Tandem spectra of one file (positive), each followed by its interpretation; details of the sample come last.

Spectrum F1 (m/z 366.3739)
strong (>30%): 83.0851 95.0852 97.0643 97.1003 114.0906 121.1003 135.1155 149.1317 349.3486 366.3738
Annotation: Level 3: related to FA 22:1 amide, with +C2H4 (+28.0313 Da). So [M+H]+ of C24H47NO. Likely change: C2H4 more (chain two carbons longer, or two methyls). The scaffold is a hypothesis. Elutes at 587 s.
Peak formulas, by exact mass: 83.0851: C6H11+; 95.0852: C7H11+; 97.0643: C6H9O+; 97.1003: C7H13+; 114.0906: C6H12NO+; 121.1003: C9H13+; 135.1155: C10H15+; 149.1317: C11H17+; 366.3738: C24H48NO+ (precursor)

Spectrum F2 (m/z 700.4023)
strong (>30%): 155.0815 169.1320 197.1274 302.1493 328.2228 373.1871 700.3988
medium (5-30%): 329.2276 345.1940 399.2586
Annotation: Ion C35H54N7O8+, likely [M+H]+ of C35H53N7O8; structure open. Class: Polypeptides. Elutes at 232 s.
Peak formulas, by exact mass: 155.0815: C7H11N2O2+; 169.1320: C9H17N2O+; 197.1274: C10H17N2O2+; 345.1940: C23H25N2O+; 399.2586: C19H35N4O5+; 700.3988: C35H54N7O8+ (precursor)

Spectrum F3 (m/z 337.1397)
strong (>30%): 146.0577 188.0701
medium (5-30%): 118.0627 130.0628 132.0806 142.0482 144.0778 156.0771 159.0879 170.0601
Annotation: Ion C16H21N2O6+, likely [M+H]+ of C16H20N2O6; structure open. Elutes at 58 s.
Peak formulas, by exact mass: 132.0806: C9H10N+; 142.0482: C6H8NO3+; 188.0701: C11H10NO2+
Structure candidates for C16H20N2O6 [M+H]+, most likely first: NC(Cc1cn(C2OCC(O)C(O)C2O)c2ccccc12)C(=O)O 0.11; NC(Cc1cn(C2OC(CO)C(O)C2O)c2ccccc12)C(=O)O (in silico) 0.09; O=C(O)C1Cc2c([nH]c3ccccc23)C(C(O)C(O)C(O)CO)N1 0.08; NC(Cc1c(C2OCC(O)C(O)C2O)[nH]c2ccccc12)C(=O)O 0.07; none of these 0.65

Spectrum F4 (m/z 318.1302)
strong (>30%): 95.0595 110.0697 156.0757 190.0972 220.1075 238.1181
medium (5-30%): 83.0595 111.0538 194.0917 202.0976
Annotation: Ion C12H20N3O7+, likely [M+H]+ of C12H19N3O7; structure open. Class: Carboxylic acids and derivatives. Elutes at 13 s.
Peak formulas, by exact mass: 83.0595: C4H7N2+; 95.0595: C5H7N2+; 110.0697: C5H8N3+; 111.0538: C5H7N2O+; 156.0757: C6H10N3O2+; 190.0972: C10H12N3O+; 194.0917: C9H12N3O2+; 220.1075: C11H14N3O2+ (loss of CH6O5); 238.1181: C11H16N3O3+ (loss of CH4O4)
Structure candidates for C12H19N3O7 [M+H]+, most likely first: <small>D</small>-Fructose-<small>L</small>-histidine, O=C(O)C(Cc1cnc[nH]1)NCC(=O)C(O)C(O)C(O)CO 0.19; N-(1-Deoxy-1-fructosyl)histidine, O=C(O)C(Cc1c[nH]cn1)NCC1(O)OC(CO)C(O)C1O 0.12; O=C(O)C(Cc1cnc[nH]1)NCC1(O)OCC(O)C(O)C1O 0.05; none of these 0.64

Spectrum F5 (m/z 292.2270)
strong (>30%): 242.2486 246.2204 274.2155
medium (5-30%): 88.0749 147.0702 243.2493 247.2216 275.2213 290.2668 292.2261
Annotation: Ion C18H30NO2+, likely [M+H]+ of C18H29NO2; structure open. Elutes at 320 s.
Peak formulas, by exact mass: 88.0749: C4H10NO+; 246.2204: C17H28N+ (loss of CH2O2); 274.2155: C18H28NO+ (loss of H2O); 292.2261: C18H30NO2+ (precursor)

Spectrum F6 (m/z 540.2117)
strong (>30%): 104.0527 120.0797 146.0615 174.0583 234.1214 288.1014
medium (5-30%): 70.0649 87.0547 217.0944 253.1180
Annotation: Ion C23H34N5O8S+, likely [M+H]+ of C23H33N5O8S; structure open. Class: Polypeptides. Elutes at 201 s.
Peak formulas, by exact mass: 70.0649: C4H8N+; 87.0547: C3H7N2O+; 104.0527: C4H10NS+; 120.0797: C8H10N+; 174.0583: C7H12NO2S+; 234.1214: C12H16N3O2+; 253.1180: C12H17N2O4+; 288.1014: C19H14NO2+
Structure candidates for C23H33N5O8S [M+H]+, most likely first: CSCCC(NC(C)=O)C(=O)NC(CC(N)=O)C(=O)NC(Cc1ccccc1)C(=O)NC(CO)C(=O)O (in silico) 0.23; none of these 0.77

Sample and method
Species: Mus musculus
MS platform: impact
Method: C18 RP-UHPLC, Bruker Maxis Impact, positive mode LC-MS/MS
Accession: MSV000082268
